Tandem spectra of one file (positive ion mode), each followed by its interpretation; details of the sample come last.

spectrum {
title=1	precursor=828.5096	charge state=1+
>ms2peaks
61.0289 / 3
69.0339 / 17 C4H5O+
73.0287 / 3
81.0337 / 6 C5H5O+
85.0285 / 44 C4H5O2+
95.0855 / 5 C7H11+
97.0285 / 38 C5H5O2+
99.0441 / 10 C5H7O2+
109.0285 / 79 C6H5O2+
109.1013 / 4
110.0318 / 4
115.0390 / 4
127.0390 / 73 C6H7O3+
128.0424 / 4
133.1011 / 3
135.1167 / 3
139.0391 / 6 C7H7O3+
145.0496 / 45 C6H9O4+
147.1167 / 3
149.1325 / 4
161.1327 / 3
169.0496 / 12 C8H9O4+
175.1484 / 4 C13H19+
177.1637 / 4
187.0602 / 20 C8H11O5+
189.1636 / 5 C14H21+
201.1637 / 3
205.0708 / 100 C8H13O6+
206.0742 / 7
207.1743 / 4
215.1798 / 4 C16H23+
421.3470 / 6 C30H45O+
439.3574 / 12 C30H47O2+
440.3610 / 3
447.3481 / 4
457.3676 / 8 C30H49O3+
}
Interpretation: C43H74NO14+; most likely C43H70O14 as [M+NH4]+. No structure assigned. Likely class: Prenol lipids. Observed at 4.4 min.

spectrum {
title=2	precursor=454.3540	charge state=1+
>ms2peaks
60.0813 / 27 C3H10N+
67.0546 / 7 C5H7+
69.0702 / 3
79.0545 / 5 C6H7+
81.0701 / 13 C6H9+
83.0857 / 3
85.0286 / 100 C4H5O2+
86.0319 / 4
91.0543 / 6 C7H7+
93.0700 / 8 C7H9+
95.0856 / 11 C7H11+
105.0700 / 4
107.0857 / 6 C8H11+
109.1013 / 5 C8H13+
111.0806 / 5 C7H11O+
117.0698 / 3
119.0857 / 6 C9H11+
121.1012 / 7 C9H13+
131.0856 / 5 C10H11+
133.1013 / 9 C10H13+
135.1169 / 7 C10H15+
144.1020 / 8 C7H14NO2+
145.1013 / 6 C11H13+
147.1169 / 5 C11H15+
149.0962 / 3
149.1327 / 5 C11H17+
157.1013 / 3
159.1171 / 8 C12H15+
171.1163 / 3
173.1329 / 4 C13H17+
177.1275 / 5 C12H17O+
239.1795 / 3
257.1903 / 4
275.2004 / 13
359.2226 / 3
377.2331 / 3
}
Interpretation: Level 3: CAR 19:2;O | C26H47NO5 | [M+H]+. Observed at 4.3 min.

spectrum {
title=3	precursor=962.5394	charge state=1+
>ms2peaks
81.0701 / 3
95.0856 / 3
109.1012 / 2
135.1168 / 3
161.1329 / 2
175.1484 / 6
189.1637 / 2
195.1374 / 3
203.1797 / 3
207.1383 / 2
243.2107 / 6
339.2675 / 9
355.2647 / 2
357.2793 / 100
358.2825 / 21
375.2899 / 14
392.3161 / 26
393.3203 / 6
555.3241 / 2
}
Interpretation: No confident match or formula. Observed at 4.3 min.

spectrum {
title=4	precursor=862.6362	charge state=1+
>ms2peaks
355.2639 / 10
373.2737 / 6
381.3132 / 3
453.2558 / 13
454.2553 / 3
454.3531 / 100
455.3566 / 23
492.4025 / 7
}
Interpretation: Not annotated. Observed at 4.3 min.

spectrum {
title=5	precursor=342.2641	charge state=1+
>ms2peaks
60.0813 / 13 C3H10N+
81.0701 / 3
85.0285 / 100 C4H5O2+
86.0318 / 4
95.0855 / 2
121.1012 / 2
144.1020 / 3
163.1482 / 4
181.1587 / 3
283.1900 / 7 C16H27O4+
293.2105 / 2
342.2641 / 36 C19H36NO4+ precursor
}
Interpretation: CAR 12:1, C19H35NO4, [M+H]+; acylcarnitine by its class-specific fragments. Observed at 4.3 min.

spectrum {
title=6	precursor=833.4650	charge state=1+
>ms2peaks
61.0289 / 1
70.0654 / 2
85.0285 / 3 C4H5O2+
97.0285 / 7 C5H5O2+
109.0286 / 4 C6H5O2+
114.9243 / 2
127.0392 / 3 C6H7O3+
178.8804 / 2
205.0711 / 4 C8H13O6+
245.0634 / 28 C8H14NaO7+
299.0755 / 2
319.6704 / 2
359.0946 / 37 C13H20NaO10+
360.1010 / 3
377.1058 / 23
378.1111 / 2
833.4673 / 100 C43H70NaO14+ precursor
}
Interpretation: C43H70NaO14+; most likely C43H70O14 as [M+Na]+. No structure assigned. Likely class: Prenol lipids. Observed at 4.4 min.

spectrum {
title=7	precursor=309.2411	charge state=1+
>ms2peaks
55.0548 / 18 C4H7+
57.0704 / 13 C4H9+
67.0546 / 43 C5H7+
69.0702 / 26 C5H9+
71.0859 / 71 C5H11+
79.0544 / 25 C6H7+
81.0701 / 44 C6H9+
83.0857 / 25 C6H11+
85.1013 / 22 C6H13+
91.0542 / 13 C7H7+
93.0699 / 46 C7H9+
95.0855 / 43 C7H11+
97.1012 / 32 C7H13+
99.0805 / 62 C6H11O+
105.0700 / 22 C8H9+
107.0856 / 48 C8H11+
109.1013 / 34 C8H13+
111.0806 / 42 C7H11O+
112.0839 / 16
113.0960 / 29 C7H13O+
119.0857 / 17 C9H11+
121.1013 / 31 C9H13+
125.0963 / 35 C8H13O+
133.1013 / 19 C10H13+
135.1169 / 31 C10H15+
147.1168 / 20 C11H15+
149.1326 / 18 C11H17+
151.1119 / 46 C10H15O+
161.1329 / 23 C12H17+
163.1119 / 24 C11H15O+
165.1275 / 22 C11H17O+
179.1431 / 16 C12H19O+
203.1279 / 17
259.2056 / 24 C18H27O+
277.2159 / 100 C18H29O2+
278.2201 / 24
}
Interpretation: Ion formula C19H33O3+; adduct and structure open. Likely class: Fatty Acyls. Observed at 4.5 min.

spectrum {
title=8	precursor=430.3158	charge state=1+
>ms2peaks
55.0548 / 4 C4H7+
57.0705 / 7 C4H9+
60.0813 / 16 C3H10N+
67.0547 / 11 C5H7+
69.0703 / 8 C5H9+
71.0859 / 6 C5H11+
79.0545 / 6 C6H7+
81.0701 / 17 C6H9+
83.0858 / 7 C6H11+
85.0286 / 33 C4H5O2+
93.0699 / 10 C7H9+
95.0856 / 21 C7H11+
97.0649 / 7 C6H9O+
97.1013 / 8 C7H13+
107.0856 / 14 C8H11+
109.1013 / 19 C8H13+
119.0859 / 4 C9H11+
121.1013 / 29 C9H13+
123.1168 / 7 C9H15+
133.0649 / 7 C9H9O+
133.1013 / 5 C10H13+
135.1169 / 19 C10H15+
141.1276 / 4 C9H17O+
144.1017 / 6 C7H14NO2+
145.0499 / 6 C6H9O4+
145.1011 / 5 C11H13+
147.1169 / 4 C11H15+
149.1328 / 7 C11H17+
159.1170 / 5 C12H15+
161.1328 / 4 C12H17+
191.1793 / 16 C14H23+
209.1903 / 7 C14H25O+
223.2053 / 4 C15H27O+
353.2324 / 8 C20H33O5+
411.2897 / 10
430.3164 / 100 C23H44NO6+ precursor
}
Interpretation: Fragments are those of a acylcarnitine. Mass fits CAR 16:1;O2, C23H43NO6, as [M+H]+. Observed at 4.2 min.

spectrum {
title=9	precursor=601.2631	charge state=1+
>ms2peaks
243.1121 / 5 C14H15N2O2+
271.1445 / 4 C16H19N2O2+
285.1232 / 13 C16H17N2O3+
286.1268 / 2
299.1386 / 100 C17H19N2O3+
300.1422 / 22
301.1537 / 4 C17H21N2O3+
303.1332 / 14 C16H19N2O4+
}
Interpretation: Ion formula C33H37N4O7+; adduct and structure open. Likely class: Tetrapyrroles and derivatives. Observed at 4.2 min.

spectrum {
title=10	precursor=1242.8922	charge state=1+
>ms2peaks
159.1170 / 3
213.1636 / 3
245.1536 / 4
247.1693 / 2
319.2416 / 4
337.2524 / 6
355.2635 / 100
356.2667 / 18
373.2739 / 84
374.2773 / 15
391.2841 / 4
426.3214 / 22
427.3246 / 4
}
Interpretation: Not annotated. Observed at 4.3 min.

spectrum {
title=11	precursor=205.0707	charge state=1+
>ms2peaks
61.0289 / 13 C2H5O2+
69.0339 / 22 C4H5O+
81.0337 / 8 C5H5O+
85.0285 / 100 C4H5O2+
86.0319 / 5
97.0285 / 16 C5H5O2+
99.0441 / 8 C5H7O2+
109.0285 / 38 C6H5O2+
110.0318 / 3
127.0390 / 35 C6H7O3+
128.0423 / 3
145.0496 / 8 C6H9O4+
205.0706 / 2 C8H13O6+ precursor
}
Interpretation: Ion formula C8H13O6+; adduct and structure open. Observed at 4.4 min.

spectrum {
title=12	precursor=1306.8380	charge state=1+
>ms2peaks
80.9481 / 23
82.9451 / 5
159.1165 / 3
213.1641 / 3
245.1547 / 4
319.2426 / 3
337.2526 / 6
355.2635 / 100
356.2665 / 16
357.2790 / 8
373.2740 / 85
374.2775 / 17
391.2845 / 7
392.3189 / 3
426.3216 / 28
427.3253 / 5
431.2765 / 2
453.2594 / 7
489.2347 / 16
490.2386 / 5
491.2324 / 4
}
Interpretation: Not annotated. Observed at 4.3 min.

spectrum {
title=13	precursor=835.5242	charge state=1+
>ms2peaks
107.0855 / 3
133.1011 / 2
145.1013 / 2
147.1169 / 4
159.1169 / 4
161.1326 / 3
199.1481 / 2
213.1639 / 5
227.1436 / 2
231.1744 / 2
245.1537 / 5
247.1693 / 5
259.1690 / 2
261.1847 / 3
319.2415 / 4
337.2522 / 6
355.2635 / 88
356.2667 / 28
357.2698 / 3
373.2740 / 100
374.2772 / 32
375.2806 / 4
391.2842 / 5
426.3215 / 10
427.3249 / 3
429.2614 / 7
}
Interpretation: Not annotated. Observed at 4.3 min.

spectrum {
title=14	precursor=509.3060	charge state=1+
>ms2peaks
72.0811 / 3
79.0542 / 3 C6H7+
81.0701 / 8 C6H9+
84.0809 / 2
85.0286 / 3 C4H5O2+
93.0698 / 2 C7H9+
95.0855 / 10 C7H11+
97.0650 / 3 C6H9O+
107.0859 / 2 C8H11+
109.1013 / 6 C8H13+
111.0805 / 53 C7H11O+
112.0839 / 3
119.0854 / 3 C9H11+
127.0753 / 3 C7H11O2+
133.1013 / 3 C10H13+
135.1169 / 2 C10H15+
137.0962 / 3 C9H13O+
143.0856 / 2 C11H11+
145.1013 / 6 C11H13+
147.1166 / 6 C11H15+
156.1019 / 2
157.1013 / 2 C12H13+
159.1172 / 4 C12H15+
161.1319 / 3 C12H17+
163.1477 / 2 C12H19+
165.0915 / 8 C10H13O2+
185.0419 / 16 C6H10NaO5+
197.1325 / 3 C15H17+
251.1791 / 2 C19H23+
347.2568 / 42 C20H36NaO3+
348.2585 / 7
355.2628 / 3
421.3071 / 2
439.3198 / 3
447.3038 / 13
509.3087 / 100 C26H46NaO8+ precursor
}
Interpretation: C26H46NaO8+; most likely C26H46O8 as [M+Na]+. No structure assigned. Observed at 4.5 min.

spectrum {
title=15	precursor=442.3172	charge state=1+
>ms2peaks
60.0813 / 31 C3H10N+
67.0546 / 7 C5H7+
69.0702 / 5 C5H9+
79.0545 / 6 C6H7+
81.0701 / 10 C6H9+
83.0857 / 6 C6H11+
85.0286 / 95 C4H5O2+
86.0318 / 4
91.0543 / 4 C7H7+
93.0700 / 10 C7H9+
95.0856 / 11 C7H11+
97.1013 / 5 C7H13+
107.0855 / 10 C8H11+
109.1013 / 6 C8H13+
111.0804 / 4 C7H11O+
119.0855 / 5 C9H11+
121.1013 / 26 C9H13+
133.1012 / 8 C10H13+
135.1168 / 17 C10H15+
137.0962 / 5 C9H13O+
144.1019 / 9 C7H14NO2+
145.1011 / 4 C11H13+
147.1171 / 8 C11H15+
149.0962 / 4
149.1325 / 4 C11H17+
151.1119 / 5 C10H15O+
161.1326 / 6 C12H17+
217.1590 / 12 C15H21O+
227.1797 / 6 C17H23+
235.1693 / 30 C15H23O2+
245.1895 / 5
263.2005 / 23 C17H27O2+
264.2038 / 5
347.2213 / 5 C21H31O4+
365.2325 / 8 C21H33O5+
442.3187 / 100 C24H44NO6+ precursor
}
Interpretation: CAR 17:2;O2, C24H43NO6, [M+H]+; acylcarnitine by its class-specific fragments. Observed at 4.3 min.

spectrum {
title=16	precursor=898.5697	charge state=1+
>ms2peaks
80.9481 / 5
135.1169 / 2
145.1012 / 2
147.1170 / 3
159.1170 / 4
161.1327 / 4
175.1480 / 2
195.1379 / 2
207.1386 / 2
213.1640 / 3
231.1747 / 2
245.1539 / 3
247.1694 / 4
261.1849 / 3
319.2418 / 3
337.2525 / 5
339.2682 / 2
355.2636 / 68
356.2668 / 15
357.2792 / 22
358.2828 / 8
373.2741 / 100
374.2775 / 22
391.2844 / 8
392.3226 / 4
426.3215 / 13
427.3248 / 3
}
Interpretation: No annotation. Observed at 4.3 min.

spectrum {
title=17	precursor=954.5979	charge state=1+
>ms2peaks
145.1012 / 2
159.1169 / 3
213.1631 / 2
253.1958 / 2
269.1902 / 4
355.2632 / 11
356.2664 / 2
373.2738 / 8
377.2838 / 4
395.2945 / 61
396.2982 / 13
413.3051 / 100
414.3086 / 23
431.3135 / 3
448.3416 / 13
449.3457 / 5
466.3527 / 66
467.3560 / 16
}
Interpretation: Unassigned. Observed at 4.3 min.

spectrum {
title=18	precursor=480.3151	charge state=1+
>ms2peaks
75.0266 / 100 C3H7S+
81.0702 / 7 C6H9+
92.0529 / 29 C3H10NS+
93.0699 / 6 C7H9+
95.0857 / 9 C7H11+
107.0854 / 6 C8H11+
109.1014 / 8 C8H13+
121.1013 / 6 C9H13+
133.1013 / 5 C10H13+
145.1011 / 6 C11H13+
147.1165 / 7 C11H15+
157.1015 / 5 C12H13+
159.1172 / 5 C12H15+
174.0942 / 6
197.1330 / 5 C15H17+
199.1484 / 7 C15H19+
209.1327 / 19 C16H17+
213.1641 / 5 C16H21+
225.1640 / 5 C17H21+
227.1435 / 14 C16H19O+
235.1477 / 6
249.1638 / 5
253.1576 / 5
307.2409 / 6
317.2271 / 15 C24H29+
318.2301 / 5
335.2368 / 39 C24H31O+
336.2397 / 9
353.2473 / 12 C24H33O2+
426.2822 / 17
427.2838 / 8
444.2928 / 24 C27H42NO2S+
445.2949 / 7
462.3037 / 31 C27H44NO3S+
463.3065 / 9
480.3143 / 16 C27H46NO4S+ precursor
}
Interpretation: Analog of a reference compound (CSCCNC1CCC2(C)C(C1)CC(O)C1C2CC(O)C2(C)C(C(C)CCC(=O)O)CCC12); mass difference -2.0157, -H2. That gives C27H45NO4S ([M+H]+). Treat the relationship as a lead only. Observed at 4.2 min.

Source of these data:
Species: Mus musculus
Acquired on: Q Exactive
Study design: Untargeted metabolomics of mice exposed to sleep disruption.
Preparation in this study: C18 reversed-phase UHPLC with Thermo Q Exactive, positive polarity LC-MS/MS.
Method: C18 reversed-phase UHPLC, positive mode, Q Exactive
Treatment: sleep disruption (group not specified)
Strain: C57BL/6N
Study: ONR MouseStudy
